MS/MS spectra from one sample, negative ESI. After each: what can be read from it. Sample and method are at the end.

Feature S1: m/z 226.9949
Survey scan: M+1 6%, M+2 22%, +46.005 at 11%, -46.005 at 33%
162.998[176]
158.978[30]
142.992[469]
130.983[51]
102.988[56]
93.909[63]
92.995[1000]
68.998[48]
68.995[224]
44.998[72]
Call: The ion is C5H2F7O2-. Confidence 0.99. It comes off at 461 s. Energy setting: 35.

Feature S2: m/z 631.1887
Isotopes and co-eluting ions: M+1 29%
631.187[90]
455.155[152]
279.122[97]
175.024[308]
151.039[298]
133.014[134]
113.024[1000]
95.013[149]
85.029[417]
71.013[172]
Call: Ion C27H35O17-, likely [M-H]- of C27H36O17; structure open. Confidence 0.80. It comes off at 463 s. Energy setting: 35.

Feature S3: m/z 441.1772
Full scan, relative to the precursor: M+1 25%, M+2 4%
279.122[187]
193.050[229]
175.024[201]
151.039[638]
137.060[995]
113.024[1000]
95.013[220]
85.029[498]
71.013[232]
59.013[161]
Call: Assigned ions: 137.060 C8H9O2-, 113.024 C5H5O3-. Ion C21H29O10-, likely [M-H]- of C21H30O10; structure open. Confidence 0.95. It comes off at 469 s. Energy setting: 35.

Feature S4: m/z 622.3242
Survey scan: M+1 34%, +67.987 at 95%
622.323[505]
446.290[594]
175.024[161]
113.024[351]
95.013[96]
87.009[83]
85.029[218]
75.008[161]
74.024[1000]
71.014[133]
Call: Assigned ions: 446.290 C26H40NO5-, 175.024 C6H7O6-, 113.024 C5H5O3-, 85.029 C4H5O2-, 75.008 C2H3O3-, 74.024 C2H4NO2-. Ion C32H48NO11-, likely [M-H]- of C32H49NO11; structure open. Confidence 0.96. It comes off at 463 s. Energy setting: 35.

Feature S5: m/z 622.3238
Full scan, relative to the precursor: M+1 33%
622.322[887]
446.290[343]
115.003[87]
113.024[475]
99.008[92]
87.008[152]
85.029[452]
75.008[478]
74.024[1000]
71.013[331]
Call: Main product ions: 113.024 C5H5O3-, 75.008 C2H3O3-, 74.024 C2H4NO2-. Ion C32H48NO11-, likely [M-H]- of C32H49NO11; structure open. Likely class: Steroids and steroid derivatives. Confidence 0.96. It comes off at 458 s. Energy setting: 35.

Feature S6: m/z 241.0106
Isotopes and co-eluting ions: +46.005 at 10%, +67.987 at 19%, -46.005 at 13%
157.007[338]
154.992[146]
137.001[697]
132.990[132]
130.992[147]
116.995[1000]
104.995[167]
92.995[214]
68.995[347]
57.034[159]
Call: Fragment formulas: 137.001 C5HF4-, 116.995 C5F3-, 68.995 CF3-. The ion is C6H4F7O2-. Confidence 1.00. It comes off at 460 s. Energy setting: 35.

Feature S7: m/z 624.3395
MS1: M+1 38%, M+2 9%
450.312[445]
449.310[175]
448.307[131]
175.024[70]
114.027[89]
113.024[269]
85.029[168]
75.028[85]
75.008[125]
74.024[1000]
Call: Ion C32H50NO11-, likely [M-H]- of C32H51NO11; structure open. Likely class: Steroids and steroid derivatives. Confidence 0.96. It comes off at 467 s. Energy setting: 35.
Ranked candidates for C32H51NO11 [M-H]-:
- 18% Glycochenodeoxycholic acid 3-glucuronide, CC(CCC(=O)NCC(=O)O)C1CCC2C3C(O)CC4CC(OC5OC(C(=O)O)C(O)C(O)C5O)CCC4(C)C3CCC12C
- 3% CC(CCC(=O)NCC(=O)O)C1CCC2C3CCC4CC(OC5OC(C(=O)O)C(O)C(O)C5O)CCC4(C)C3CC(O)C12C (in silico)
- 79% other

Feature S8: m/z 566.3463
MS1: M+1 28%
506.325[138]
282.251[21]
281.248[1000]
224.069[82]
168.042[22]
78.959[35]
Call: Fragment formulas: 281.248 C18H33O2-, 224.069 C7H15NO5P-. LPC 18:1, C26H52NO7P, [M+HCOO]-; lysophosphatidylcholine by its class-specific fragments. It comes off at 459 s. Energy setting: 35.

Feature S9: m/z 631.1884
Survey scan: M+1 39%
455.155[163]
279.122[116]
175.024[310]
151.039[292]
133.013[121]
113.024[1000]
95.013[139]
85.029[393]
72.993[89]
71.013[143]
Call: Fragments: 113.024 C5H5O3-, 85.029 C4H5O2-. Ion C27H35O17-, likely [M-H]- of C27H36O17; structure open. Confidence 0.80. It comes off at 467 s. Energy setting: 35.

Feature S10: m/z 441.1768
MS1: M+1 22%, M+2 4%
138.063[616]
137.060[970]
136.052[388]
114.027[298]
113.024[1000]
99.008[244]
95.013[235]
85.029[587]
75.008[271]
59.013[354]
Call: Main product ions: 137.060 C8H9O2-, 113.024 C5H5O3-, 85.029 C4H5O2-, 59.013 C2H3O2-. Ion C21H29O10-, likely [M-H]- of C21H30O10; structure open. Likely class: Organooxygen compounds. Confidence 0.99. It comes off at 465 s. Energy setting: 35.

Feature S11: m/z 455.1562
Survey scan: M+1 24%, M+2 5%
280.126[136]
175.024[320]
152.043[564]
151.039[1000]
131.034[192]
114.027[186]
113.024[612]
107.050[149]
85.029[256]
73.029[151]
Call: Main product ions: 175.024 C6H7O6-, 151.039 C8H7O3-, 113.024 C5H5O3-. Ion C21H27O11-, likely [M-H]- of C21H28O11; structure open. Confidence 0.95. It comes off at 466 s. Energy setting: 35.

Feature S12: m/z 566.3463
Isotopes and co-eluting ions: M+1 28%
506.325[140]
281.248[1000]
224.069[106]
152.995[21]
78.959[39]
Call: Main product ions: 281.248 C18H33O2-, 224.069 C7H15NO5P-. lysophosphatidylcholine; LPC 18:1; C26H52NO7P; [M+HCOO]-. Double-bond position and branching are not determined. It comes off at 471 s. Energy setting: 35.

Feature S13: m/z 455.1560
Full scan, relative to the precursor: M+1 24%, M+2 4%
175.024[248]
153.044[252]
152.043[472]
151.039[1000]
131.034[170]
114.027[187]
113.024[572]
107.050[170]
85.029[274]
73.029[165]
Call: Main product ions: 175.024 C6H7O6-, 151.039 C8H7O3-, 131.034 C5H7O4-, 113.024 C5H5O3-, 107.050 C7H7O-, 85.029 C4H5O2-. Ion C21H27O11-, likely [M-H]- of C21H28O11; structure open. Confidence 0.93. It comes off at 468 s. Energy setting: 35.

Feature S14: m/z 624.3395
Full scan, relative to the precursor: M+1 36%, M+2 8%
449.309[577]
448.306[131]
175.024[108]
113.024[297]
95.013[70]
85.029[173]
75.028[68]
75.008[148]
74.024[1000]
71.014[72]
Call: Fragments: 449.309 C23H45O8-, 175.024 C6H7O6-, 113.024 C5H5O3-, 85.029 C4H5O2-, 75.008 C2H3O3-, 74.024 C2H4NO2-. Ion C32H50NO11-, likely [M-H]- of C32H51NO11; structure open. Likely class: Steroids and steroid derivatives. Confidence 0.96. It comes off at 465 s. Energy setting: 35.
Ranked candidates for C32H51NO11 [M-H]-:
- 18% Glycochenodeoxycholic acid 3-glucuronide, CC(CCC(=O)NCC(=O)O)C1CCC2C3C(O)CC4CC(OC5OC(C(=O)O)C(O)C(O)C5O)CCC4(C)C3CCC12C
- 4% CC(CCC(=O)NCC(=O)O)C1CCC2C3CCC4CC(OC5OC(C(=O)O)C(O)C(O)C5O)CCC4(C)C3CC(O)C12C (in silico)
- 78% other

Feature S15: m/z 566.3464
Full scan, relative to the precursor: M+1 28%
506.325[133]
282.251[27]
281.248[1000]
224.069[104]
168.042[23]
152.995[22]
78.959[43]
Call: Peaks explained: 281.248 C18H33O2-, 224.069 C7H15NO5P-, 78.959 O3P-. Level 3: LPC 18:1 | C26H52NO7P | [M+HCOO]-. Double-bond position and branching are not determined. It comes off at 466 s. Energy setting: 35.

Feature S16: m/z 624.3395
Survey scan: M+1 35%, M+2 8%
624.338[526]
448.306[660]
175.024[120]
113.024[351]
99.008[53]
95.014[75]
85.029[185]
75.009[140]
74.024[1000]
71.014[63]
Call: Assigned ions: 113.024 C5H5O3-, 85.029 C4H5O2-, 75.009 C2H3O3-, 74.024 C2H4NO2-. Ion C32H50NO11-, likely [M-H]- of C32H51NO11; structure open. Confidence 0.99. It comes off at 465 s. Energy setting: 35.
Ranked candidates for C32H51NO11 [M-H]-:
- 18% Glycochenodeoxycholic acid 3-glucuronide, CC(CCC(=O)NCC(=O)O)C1CCC2C3C(O)CC4CC(OC5OC(C(=O)O)C(O)C(O)C5O)CCC4(C)C3CCC12C
- 4% CC(CCC(=O)NCC(=O)O)C1CCC2C3CCC4CC(OC5OC(C(=O)O)C(O)C(O)C5O)CCC4(C)C3CC(O)C12C (in silico)
- 78% other

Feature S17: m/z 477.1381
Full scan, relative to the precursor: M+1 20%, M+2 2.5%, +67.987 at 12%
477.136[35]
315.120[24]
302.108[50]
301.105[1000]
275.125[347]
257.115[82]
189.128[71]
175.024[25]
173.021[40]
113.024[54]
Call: Ion C21H26NaO11-, likely [M+Na-2H]- of C21H28O11; structure open. This ion alone may not settle the call. Confidence 0.91. It comes off at 467 s. Energy setting: 35.

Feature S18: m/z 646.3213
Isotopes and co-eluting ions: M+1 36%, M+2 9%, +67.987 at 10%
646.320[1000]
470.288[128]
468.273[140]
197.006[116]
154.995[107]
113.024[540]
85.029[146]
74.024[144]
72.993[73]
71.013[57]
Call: Ion C32H49NNaO11-, likely [M+Na-2H]- of C32H51NO11; structure open. Likely class: Steroids and steroid derivatives. This ion alone may not settle the call. Confidence 0.92. It comes off at 471 s. Energy setting: 35.

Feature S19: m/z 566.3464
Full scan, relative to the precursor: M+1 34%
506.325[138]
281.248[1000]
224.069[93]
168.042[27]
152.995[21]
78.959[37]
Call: Fragments are those of a lysophosphatidylcholine. Mass fits LPC 18:1, C26H52NO7P, as [M+HCOO]-. It comes off at 462 s. Energy setting: 35.

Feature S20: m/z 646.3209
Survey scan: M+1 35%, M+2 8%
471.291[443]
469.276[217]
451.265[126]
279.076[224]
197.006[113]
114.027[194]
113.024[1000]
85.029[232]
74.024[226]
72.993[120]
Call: Ion C32H49NNaO11-, likely [M+Na-2H]- of C32H51NO11; structure open. Likely class: Steroids and steroid derivatives. This ion alone may not settle the call. Confidence 0.92. It comes off at 467 s. Energy setting: 35.

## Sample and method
Species: Homo sapiens
Instrument: Thermo Orbitrap Fusion Lumos Tribrid
Preparation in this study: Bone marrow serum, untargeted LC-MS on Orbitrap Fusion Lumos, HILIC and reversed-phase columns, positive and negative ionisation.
This injection: time: day 28 after CAR T infusion; treatment: CD19 CAR T cell therapy; material: bone marrow serum; method: reversed-phase negative; clinical group: leukemia, long-term responder to CD19 CAR T therapy
Project: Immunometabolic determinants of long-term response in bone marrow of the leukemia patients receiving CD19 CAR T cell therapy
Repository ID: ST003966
